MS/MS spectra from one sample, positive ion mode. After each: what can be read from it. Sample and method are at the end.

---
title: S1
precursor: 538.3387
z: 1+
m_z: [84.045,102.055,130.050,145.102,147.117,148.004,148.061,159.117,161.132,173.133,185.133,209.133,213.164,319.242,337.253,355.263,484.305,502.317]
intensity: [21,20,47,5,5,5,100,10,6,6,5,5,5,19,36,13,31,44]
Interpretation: [M+H]+ of C29H47NO8: Glu-CA, CC(CCC(=O)NC(CCC(=O)O)C(=O)O)C1CCC2C3C(O)CC4CC(O)CCC4(C)C3CC(O)C12C, or an isomer much like it. Class: Steroids and steroid derivatives. Eluted at 3.2 min.
Assigned peaks: 502.317: C29H44NO6+ (2 H2O lost) | 484.305: C29H42NO5+ (3 H2O lost) | 355.263: C24H35O2+ | 213.164: C16H21+ | 209.133: C16H17+ | 185.133: C14H17+ | 173.133: C13H17+ | 161.132: C12H17+ | 159.117: C12H15+ | 148.061: C5H10NO4+ | 147.117: C11H15+ | 145.102: C11H13+ | 130.050: C5H8NO3+ | 102.055: C4H8NO2+ | 84.045: C4H6NO+
Chance of each structure for C29H47NO8 [M+H]+: Glu-CA, CC(CCC(=O)NC(CCC(=O)O)C(=O)O)C1CCC2C3C(O)CC4CC(O)CCC4(C)C3CC(O)C12C (0.27) | none of these (0.73)

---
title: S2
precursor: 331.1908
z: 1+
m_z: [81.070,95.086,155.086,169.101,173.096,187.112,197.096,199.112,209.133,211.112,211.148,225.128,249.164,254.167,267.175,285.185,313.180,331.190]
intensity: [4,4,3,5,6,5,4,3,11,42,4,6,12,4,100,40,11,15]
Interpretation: Ion formula C20H27O4+; adduct and structure open. Class: Prenol lipids. Eluted at 3.2 min.
Assigned peaks: 331.190: C20H27O4+ precursor | 313.180: C20H25O3+ (H2O lost) | 285.185: C19H25O2+ (CH2O2 lost) | 267.175: C19H23O+ (CH2O2 + H2O lost) | 249.164: C19H21+ (CH6O4 lost) | 225.128: C16H17O+ | 211.112: C15H15O+ | 209.133: C16H17+ | 197.096: C14H13O+ | 187.112: C13H15O+ | 173.096: C12H13O+ | 169.101: C13H13+ | 95.086: C7H11+

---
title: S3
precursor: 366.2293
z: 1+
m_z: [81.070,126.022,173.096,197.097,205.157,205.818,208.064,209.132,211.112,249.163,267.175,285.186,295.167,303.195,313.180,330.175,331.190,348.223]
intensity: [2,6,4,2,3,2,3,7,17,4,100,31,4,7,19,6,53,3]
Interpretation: Likely formula C20H28O5 ([M+NH4]+, ion C20H32NO5+). Class: Prenol lipids. Eluted at 3.2 min.
Assigned peaks: 331.190: C20H27O4+ (H2O + NH3 lost) | 313.180: C20H25O3+ (2 H2O + NH3 lost) | 303.195: C19H27O3+ (CH5NO2 lost) | 285.186: C19H25O2+ (CH7NO3 lost) | 267.175: C19H23O+ (CH9NO4 lost) | 249.163: C19H21+

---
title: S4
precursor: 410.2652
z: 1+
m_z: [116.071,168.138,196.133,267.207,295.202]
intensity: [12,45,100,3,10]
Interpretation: Likely formula C21H35N3O5 ([M+H]+, ion C21H36N3O5+). Eluted at 3.3 min.
Assigned peaks: 295.202: C16H27N2O3+ | 196.133: C11H18NO2+ | 168.138: C10H18NO+ | 116.071: C5H10NO2+

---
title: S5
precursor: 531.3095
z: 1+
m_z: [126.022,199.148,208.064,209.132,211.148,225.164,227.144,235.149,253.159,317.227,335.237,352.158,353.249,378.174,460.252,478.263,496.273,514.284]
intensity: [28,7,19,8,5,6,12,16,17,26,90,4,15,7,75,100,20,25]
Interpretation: Likely formula C26H43NO7S ([M+NH4]+, ion C26H47N2O7S+). Class: Steroids and steroid derivatives. Eluted at 3.3 min.
Assigned peaks: 514.284: C26H44NO7S+ (NH3 lost) | 496.273: C26H42NO6S+ (H2O + NH3 lost) | 478.263: C26H40NO5S+ (2 H2O + NH3 lost) | 460.252: C26H38NO4S+ (H9NO3 lost) | 227.144: C16H19O+ | 225.164: C17H21+ | 211.148: C16H19+ | 208.064: C7H14NO4S+ | 199.148: C15H19+ | 126.022: C2H8NO3S+
Chance of each structure for C26H43NO7S [M+NH4]+: 7-oxo-taurodeoxycholate, CC(CCC(=O)NCCS(=O)(=O)O)C1CCC2C3C(=O)CC4CC(O)CCC4(C)C3CC(O)C12C (0.44) | none of these (0.56)

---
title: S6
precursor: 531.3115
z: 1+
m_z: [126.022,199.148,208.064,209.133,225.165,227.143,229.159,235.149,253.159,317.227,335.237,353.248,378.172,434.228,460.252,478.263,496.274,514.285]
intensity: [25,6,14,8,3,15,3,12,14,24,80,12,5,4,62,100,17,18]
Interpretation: Likely formula C26H43NO7S ([M+NH4]+, ion C26H47N2O7S+). Class: Steroids and steroid derivatives. Eluted at 3.3 min.
Assigned peaks: 514.285: C26H44NO7S+ (NH3 lost) | 496.274: C26H42NO6S+ (H2O + NH3 lost) | 478.263: C26H40NO5S+ (2 H2O + NH3 lost) | 460.252: C26H38NO4S+ (H9NO3 lost) | 227.143: C16H19O+ | 208.064: C7H14NO4S+ | 199.148: C15H19+ | 126.022: C2H8NO3S+
Chance of each structure for C26H43NO7S [M+NH4]+: 7-oxo-taurodeoxycholate, CC(CCC(=O)NCCS(=O)(=O)O)C1CCC2C3C(=O)CC4CC(O)CCC4(C)C3CC(O)C12C (0.44) | none of these (0.56)

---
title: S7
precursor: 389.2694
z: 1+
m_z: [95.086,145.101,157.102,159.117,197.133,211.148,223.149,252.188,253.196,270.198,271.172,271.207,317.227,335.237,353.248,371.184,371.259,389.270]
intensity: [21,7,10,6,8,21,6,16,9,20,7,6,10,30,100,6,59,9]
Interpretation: Ion formula C24H37O4+; adduct and structure open. Class: Steroids and steroid derivatives. Eluted at 3.3 min.
Assigned peaks: 389.270: C24H37O4+ precursor | 371.259: C24H35O3+ (H2O lost) | 353.248: C24H33O2+ (2 H2O lost) | 335.237: C24H31O+ (3 H2O lost) | 317.227: C24H29+ (H8O4 lost) | 271.207: C19H27O+ | 270.198: C19H26O+• | 253.196: C19H25+ | 252.188: C19H24+• | 211.148: C16H19+ | 197.133: C15H17+ | 159.117: C12H15+ | 157.102: C12H13+ | 145.101: C11H13+ | 95.086: C7H11+

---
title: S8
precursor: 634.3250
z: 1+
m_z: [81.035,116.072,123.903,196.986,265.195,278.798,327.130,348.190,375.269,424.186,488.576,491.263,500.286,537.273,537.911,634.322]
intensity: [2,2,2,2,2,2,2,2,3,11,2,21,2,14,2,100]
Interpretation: Unknown. Eluted at 3.3 min.

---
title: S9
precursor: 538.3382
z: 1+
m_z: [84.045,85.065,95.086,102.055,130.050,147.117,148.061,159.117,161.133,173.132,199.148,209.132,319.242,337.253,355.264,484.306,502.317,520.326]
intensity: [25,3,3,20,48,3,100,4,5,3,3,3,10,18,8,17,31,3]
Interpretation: Likely formula C29H47NO8 ([M+H]+, ion C29H48NO8+). Class: Steroids and steroid derivatives. Eluted at 3.3 min.
Assigned peaks: 502.317: C29H44NO6+ (2 H2O lost) | 484.306: C29H42NO5+ (3 H2O lost) | 355.264: C24H35O2+ | 161.133: C12H17+ | 148.061: C5H10NO4+ | 130.050: C5H8NO3+ | 102.055: C4H8NO2+ | 84.045: C4H6NO+

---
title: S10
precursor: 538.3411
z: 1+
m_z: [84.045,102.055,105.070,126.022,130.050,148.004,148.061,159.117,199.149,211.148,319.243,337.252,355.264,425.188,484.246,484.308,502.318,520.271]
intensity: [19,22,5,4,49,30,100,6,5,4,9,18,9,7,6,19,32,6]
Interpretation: Likely formula C29H47NO8 ([M+H]+, ion C29H48NO8+). Class: Steroids and steroid derivatives. Eluted at 3.3 min.
Assigned peaks: 502.318: C29H44NO6+ (2 H2O lost) | 484.308: C29H42NO5+ (3 H2O lost) | 355.264: C24H35O2+ | 211.148: C16H19+ | 199.149: C15H19+ | 159.117: C12H15+ | 148.061: C5H10NO4+ | 130.050: C5H8NO3+ | 105.070: C8H9+ | 102.055: C4H8NO2+ | 84.045: C4H6NO+

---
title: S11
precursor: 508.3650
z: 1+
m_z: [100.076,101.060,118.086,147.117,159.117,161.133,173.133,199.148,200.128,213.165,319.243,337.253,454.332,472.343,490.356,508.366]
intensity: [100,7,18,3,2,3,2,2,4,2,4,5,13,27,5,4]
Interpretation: Likely formula C29H49NO6 ([M+H]+, ion C29H50NO6+). Class: Steroids and steroid derivatives. Eluted at 3.5 min.
Assigned peaks: 508.366: C29H50NO6+ precursor | 490.356: C29H48NO5+ (H2O lost) | 472.343: C29H46NO4+ (2 H2O lost) | 454.332: C29H44NO3+ (3 H2O lost) | 118.086: C5H12NO2+ | 101.060: C5H9O2+ | 100.076: C5H10NO+

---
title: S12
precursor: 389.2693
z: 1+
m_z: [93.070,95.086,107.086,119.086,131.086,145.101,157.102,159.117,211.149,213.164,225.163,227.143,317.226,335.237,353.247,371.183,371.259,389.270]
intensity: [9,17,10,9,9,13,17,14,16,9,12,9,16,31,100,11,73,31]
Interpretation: Ion formula C24H37O4+; adduct and structure open. Eluted at 3.5 min.
Assigned peaks: 389.270: C24H37O4+ precursor | 371.259: C24H35O3+ (H2O lost) | 353.247: C24H33O2+ (2 H2O lost) | 335.237: C24H31O+ (3 H2O lost) | 317.226: C24H29+ (H8O4 lost) | 227.143: C16H19O+ | 225.163: C17H21+ | 213.164: C16H21+ | 211.149: C16H19+ | 159.117: C12H15+ | 157.102: C12H13+ | 145.101: C11H13+ | 131.086: C10H11+ | 119.086: C9H11+ | 107.086: C8H11+ | 95.086: C7H11+ | 93.070: C7H9+

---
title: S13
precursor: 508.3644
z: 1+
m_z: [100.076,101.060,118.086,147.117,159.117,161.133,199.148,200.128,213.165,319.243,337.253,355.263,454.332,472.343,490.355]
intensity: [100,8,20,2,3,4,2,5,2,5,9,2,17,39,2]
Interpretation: Likely formula C29H49NO6 ([M+H]+, ion C29H50NO6+). Class: Steroids and steroid derivatives. Eluted at 3.6 min.
Assigned peaks: 472.343: C29H46NO4+ (2 H2O lost) | 454.332: C29H44NO3+ (3 H2O lost) | 200.128: C10H18NO3+ | 118.086: C5H12NO2+ | 101.060: C5H9O2+ | 100.076: C5H10NO+

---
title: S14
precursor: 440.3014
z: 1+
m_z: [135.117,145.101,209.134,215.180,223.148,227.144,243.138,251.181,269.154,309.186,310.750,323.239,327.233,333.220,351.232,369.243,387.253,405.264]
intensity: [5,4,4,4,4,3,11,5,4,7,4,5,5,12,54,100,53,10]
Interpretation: Likely formula C24H38O6 ([M+NH4]+, ion C24H42NO6+). Eluted at 3.6 min.
Assigned peaks: 405.264: C24H37O5+ (H2O + NH3 lost) | 387.253: C24H35O4+ (2 H2O + NH3 lost) | 369.243: C24H33O3+ (H9NO3 lost) | 351.232: C24H31O2+ (H11NO4 lost) | 327.233: C22H31O2+ | 309.186: C21H25O2+ | 223.148: C17H19+ | 209.134: C16H17+ | 145.101: C11H13+ | 135.117: C10H15+
Chance of each structure for C24H38O6 [M+NH4]+: CC(CCC(=O)O)C1CCC2C3C(=O)C(O)C4CC(O)CCC4(C)C3CC(O)C12C (0.08) | CC(CCC(=O)O)C1CCC2C3C(O)CC4CC(O)CCC4(C)C3C(O)C(=O)C12C (0.05) | none of these (0.87)

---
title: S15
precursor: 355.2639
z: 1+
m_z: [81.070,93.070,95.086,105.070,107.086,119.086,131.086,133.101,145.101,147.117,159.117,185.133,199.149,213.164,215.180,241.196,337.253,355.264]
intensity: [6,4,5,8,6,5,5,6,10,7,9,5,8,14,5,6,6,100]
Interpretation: Ion formula C24H35O2+; adduct and structure open. Eluted at 3.6 min.
Assigned peaks: 355.264: C24H35O2+ precursor | 337.253: C24H33O+ (H2O lost) | 241.196: C18H25+ | 215.180: C16H23+ | 213.164: C16H21+ | 199.149: C15H19+ | 185.133: C14H17+ | 159.117: C12H15+ | 147.117: C11H15+ | 145.101: C11H13+ | 133.101: C10H13+ | 131.086: C10H11+ | 119.086: C9H11+ | 107.086: C8H11+ | 105.070: C8H9+ | 95.086: C7H11+ | 93.070: C7H9+ | 81.070: C6H9+

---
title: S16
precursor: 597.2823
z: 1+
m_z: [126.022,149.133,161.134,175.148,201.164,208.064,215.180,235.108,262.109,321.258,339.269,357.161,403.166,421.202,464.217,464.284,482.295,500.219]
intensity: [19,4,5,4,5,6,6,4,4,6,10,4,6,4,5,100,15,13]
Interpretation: No confident match or formula. Eluted at 3.6 min.

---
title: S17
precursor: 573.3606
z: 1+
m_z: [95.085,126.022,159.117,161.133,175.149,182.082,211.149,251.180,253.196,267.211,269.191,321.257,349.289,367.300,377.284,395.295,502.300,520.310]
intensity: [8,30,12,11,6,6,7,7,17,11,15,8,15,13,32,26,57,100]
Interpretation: Likely formula C29H49NO7S ([M+NH4]+, ion C29H53N2O7S+). Class: Steroids and steroid derivatives. Eluted at 3.7 min.
Assigned peaks: 520.310: C29H46NO5S+ (2 H2O + NH3 lost) | 502.300: C29H44NO4S+ (H9NO3 lost) | 367.300: C26H39O+ | 321.257: C16H37N2O2S+ | 269.191: C19H25O+ | 267.211: C20H27+ | 253.196: C19H25+ | 211.149: C16H19+ | 182.082: C9H12NO3+ | 175.149: C13H19+ | 161.133: C12H17+ | 159.117: C12H15+ | 126.022: C2H8NO3S+ | 95.085: C7H11+

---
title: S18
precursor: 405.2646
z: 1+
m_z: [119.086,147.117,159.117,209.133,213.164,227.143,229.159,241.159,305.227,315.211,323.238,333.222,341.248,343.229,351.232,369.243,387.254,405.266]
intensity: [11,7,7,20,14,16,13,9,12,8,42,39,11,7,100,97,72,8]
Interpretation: Ion formula C24H37O5+; adduct and structure open. Class: Steroids and steroid derivatives. Eluted at 3.8 min.
Assigned peaks: 405.266: C24H37O5+ precursor | 387.254: C24H35O4+ (H2O lost) | 369.243: C24H33O3+ (2 H2O lost) | 351.232: C24H31O2+ (3 H2O lost) | 343.229: C22H31O3+ (C2H6O2 lost) | 341.248: C23H33O2+ (CH2O2 + H2O lost) | 333.222: C24H29O+ (H8O4 lost) | 323.238: C23H31O+ (CH6O4 lost) | 315.211: C24H27+ (H10O5 lost) | 305.227: C23H29+ | 241.159: C17H21O+ | 229.159: C16H21O+ | 227.143: C16H19O+ | 213.164: C16H21+ | 209.133: C16H17+ | 159.117: C12H15+ | 147.117: C11H15+ | 119.086: C9H11+

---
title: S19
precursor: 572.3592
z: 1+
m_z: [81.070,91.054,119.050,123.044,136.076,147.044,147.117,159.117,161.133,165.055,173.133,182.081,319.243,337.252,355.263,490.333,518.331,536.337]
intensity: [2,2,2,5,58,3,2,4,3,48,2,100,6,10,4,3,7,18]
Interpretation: Likely formula C33H49NO7 ([M+H]+, ion C33H50NO7+). Class: Steroids and steroid derivatives. Eluted at 3.8 min.
Assigned peaks: 536.337: C33H46NO5+ (2 H2O lost) | 355.263: C24H35O2+ | 337.252: C24H33O+ | 319.243: C24H31+ | 182.081: C9H12NO3+ | 165.055: C9H9O3+ | 159.117: C12H15+ | 136.076: C8H10NO+ | 123.044: C7H7O2+

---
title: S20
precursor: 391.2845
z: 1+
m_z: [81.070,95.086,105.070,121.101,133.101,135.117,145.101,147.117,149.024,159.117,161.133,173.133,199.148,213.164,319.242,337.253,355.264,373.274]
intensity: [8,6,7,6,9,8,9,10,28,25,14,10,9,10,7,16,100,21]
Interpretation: [M+H-H2O]+, C24H40O5, CC(CCC(=O)O)C1CCC2C3C(O)CC4CC(O)CCC4(C)C3CC(O)C12C, cholic acid [level 2] Alternative with the same formula: Muricholic acid (CC(CCC(=O)O)C1CCC2C3C(O)C(O)C4CC(O)CCC4(C)C3CCC12C). Eluted at 3.8 min.
Assigned peaks: 373.274: C24H37O3+ (H2O lost) | 355.264: C24H35O2+ (2 H2O lost) | 337.253: C24H33O+ (3 H2O lost) | 319.242: C24H31+ (H8O4 lost) | 213.164: C16H21+ | 199.148: C15H19+ | 173.133: C13H17+ | 161.133: C12H17+ | 159.117: C12H15+ | 149.024: C8H5O3+ | 147.117: C11H15+ | 145.101: C11H13+ | 135.117: C10H15+ | 133.101: C10H13+ | 121.101: C9H13+ | 105.070: C8H9+ | 95.086: C7H11+ | 81.070: C6H9+

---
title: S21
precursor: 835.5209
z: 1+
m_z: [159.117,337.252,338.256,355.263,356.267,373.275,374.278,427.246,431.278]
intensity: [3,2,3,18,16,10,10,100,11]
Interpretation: No annotation. Eluted at 3.8 min.

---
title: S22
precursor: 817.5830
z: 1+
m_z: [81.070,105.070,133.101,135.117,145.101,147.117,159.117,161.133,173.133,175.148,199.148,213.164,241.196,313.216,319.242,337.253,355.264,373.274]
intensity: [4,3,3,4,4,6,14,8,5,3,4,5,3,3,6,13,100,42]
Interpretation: Ion formula C48H81O10+; adduct and structure open. Class: Steroids and steroid derivatives. Eluted at 3.8 min.
Assigned peaks: 373.274: C24H37O3+ | 355.264: C24H35O2+ | 337.253: C24H33O+ | 319.242: C24H31+ | 213.164: C16H21+ | 173.133: C13H17+ | 161.133: C12H17+ | 159.117: C12H15+ | 147.117: C11H15+ | 145.101: C11H13+ | 81.070: C6H9+
Chance of each structure for C24H40O5 [2M+H]+: Muricholic acid, CC(CCC(=O)O)C1CCC2C3C(O)C(O)C4CC(O)CCC4(C)C3CCC12C (0.30) | none of these (0.70)

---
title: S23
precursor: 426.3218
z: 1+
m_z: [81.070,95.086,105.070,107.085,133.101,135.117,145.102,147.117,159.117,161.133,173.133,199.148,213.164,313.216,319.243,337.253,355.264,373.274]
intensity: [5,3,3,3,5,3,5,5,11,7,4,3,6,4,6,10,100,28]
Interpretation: C24H40O5, seen as [M+NH4]+. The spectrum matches cholic acid, CC(CCC(=O)O)C1CCC2C3C(O)CC4CC(O)CCC4(C)C3CC(O)C12C (MSI level 2). (Lipids and lipid-like molecules / Steroids and steroid derivatives). Eluted at 3.8 min.
Assigned peaks: 373.274: C24H37O3+ (2 H2O + NH3 lost) | 355.264: C24H35O2+ (H9NO3 lost) | 337.253: C24H33O+ (H11NO4 lost) | 313.216: C21H29O2+ | 213.164: C16H21+ | 199.148: C15H19+ | 173.133: C13H17+ | 161.133: C12H17+ | 159.117: C12H15+ | 147.117: C11H15+ | 145.102: C11H13+ | 135.117: C10H15+ | 133.101: C10H13+ | 107.085: C8H11+ | 105.070: C8H9+ | 95.086: C7H11+ | 81.070: C6H9+

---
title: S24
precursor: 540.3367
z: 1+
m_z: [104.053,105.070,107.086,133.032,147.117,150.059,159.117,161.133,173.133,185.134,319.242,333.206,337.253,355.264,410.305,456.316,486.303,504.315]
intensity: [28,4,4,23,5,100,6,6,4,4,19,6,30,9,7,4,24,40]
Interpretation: Likely formula C29H49NO6S ([M+H]+, ion C29H50NO6S+). Eluted at 3.9 min.
Assigned peaks: 504.315: C29H46NO4S+ (2 H2O lost) | 486.303: C29H44NO3S+ (3 H2O lost) | 410.305: C27H40NO2+ | 355.264: C24H35O2+ | 333.206: C20H29O4+ | 173.133: C13H17+ | 161.133: C12H17+ | 159.117: C12H15+ | 150.059: C5H12NO2S+ | 147.117: C11H15+ | 133.032: C5H9O2S+ | 104.053: C4H10NS+

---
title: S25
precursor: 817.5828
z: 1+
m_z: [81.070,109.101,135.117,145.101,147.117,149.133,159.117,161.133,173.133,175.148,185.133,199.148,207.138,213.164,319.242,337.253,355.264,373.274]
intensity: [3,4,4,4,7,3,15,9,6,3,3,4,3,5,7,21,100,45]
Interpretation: Ion formula C48H81O10+; adduct and structure open. Class: Steroids and steroid derivatives. Eluted at 3.9 min.
Assigned peaks: 373.274: C24H37O3+ | 355.264: C24H35O2+ | 337.253: C24H33O+ | 319.242: C24H31+ | 213.164: C16H21+ | 173.133: C13H17+ | 161.133: C12H17+ | 159.117: C12H15+ | 147.117: C11H15+ | 135.117: C10H15+
Chance of each structure for C24H40O5 [2M+H]+: Muricholic acid, CC(CCC(=O)O)C1CCC2C3C(O)C(O)C4CC(O)CCC4(C)C3CCC12C (0.30) | none of these (0.70)

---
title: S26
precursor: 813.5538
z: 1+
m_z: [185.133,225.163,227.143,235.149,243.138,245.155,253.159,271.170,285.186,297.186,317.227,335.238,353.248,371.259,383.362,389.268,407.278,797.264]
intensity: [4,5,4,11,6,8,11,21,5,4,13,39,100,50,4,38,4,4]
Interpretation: Ion formula C48H77O10+; adduct and structure open. Eluted at 4.0 min.
Assigned peaks: 389.268: C24H37O4+ | 371.259: C24H35O3+ | 353.248: C24H33O2+ | 335.238: C24H31O+ | 317.227: C24H29+ | 285.186: C19H25O2+ | 271.170: C18H23O2+ | 253.159: C18H21O+ | 245.155: C16H21O2+ | 243.138: C16H19O2+ | 235.149: C18H19+ | 227.143: C16H19O+ | 225.163: C17H21+

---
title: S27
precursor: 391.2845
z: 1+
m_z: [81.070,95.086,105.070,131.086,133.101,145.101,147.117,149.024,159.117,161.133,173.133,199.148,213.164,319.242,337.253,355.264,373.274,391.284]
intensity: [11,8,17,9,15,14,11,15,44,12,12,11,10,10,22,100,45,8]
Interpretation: Ion formula C24H39O4+; adduct and structure open. Class: Steroids and steroid derivatives. Eluted at 4.0 min.
Assigned peaks: 391.284: C24H39O4+ precursor | 373.274: C24H37O3+ (H2O lost) | 355.264: C24H35O2+ (2 H2O lost) | 337.253: C24H33O+ (3 H2O lost) | 319.242: C24H31+ (H8O4 lost) | 213.164: C16H21+ | 199.148: C15H19+ | 173.133: C13H17+ | 161.133: C12H17+ | 159.117: C12H15+ | 149.024: C8H5O3+ | 147.117: C11H15+ | 145.101: C11H13+ | 133.101: C10H13+ | 131.086: C10H11+ | 105.070: C8H9+ | 95.086: C7H11+ | 81.070: C6H9+

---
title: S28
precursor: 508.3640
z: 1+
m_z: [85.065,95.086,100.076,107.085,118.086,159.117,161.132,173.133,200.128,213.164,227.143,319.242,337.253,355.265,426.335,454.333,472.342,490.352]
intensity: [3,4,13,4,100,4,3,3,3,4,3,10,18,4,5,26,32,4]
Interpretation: Likely formula C29H49NO6 ([M+H]+, ion C29H50NO6+). Class: Steroids and steroid derivatives. Eluted at 4.1 min.
Assigned peaks: 490.352: C29H48NO5+ (H2O lost) | 472.342: C29H46NO4+ (2 H2O lost) | 454.333: C29H44NO3+ (3 H2O lost) | 159.117: C12H15+ | 118.086: C5H12NO2+ | 100.076: C5H10NO+

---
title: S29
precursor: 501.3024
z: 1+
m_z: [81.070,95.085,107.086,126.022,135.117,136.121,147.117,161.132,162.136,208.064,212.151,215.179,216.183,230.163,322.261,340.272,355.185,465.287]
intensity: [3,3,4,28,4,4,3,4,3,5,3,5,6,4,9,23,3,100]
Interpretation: Unassigned. Eluted at 4.1 min.

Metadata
Sample origin: Mus musculus
Instrument: Q Exactive
Material: feces
Dataset: IHCair BSH mouse fecal QE
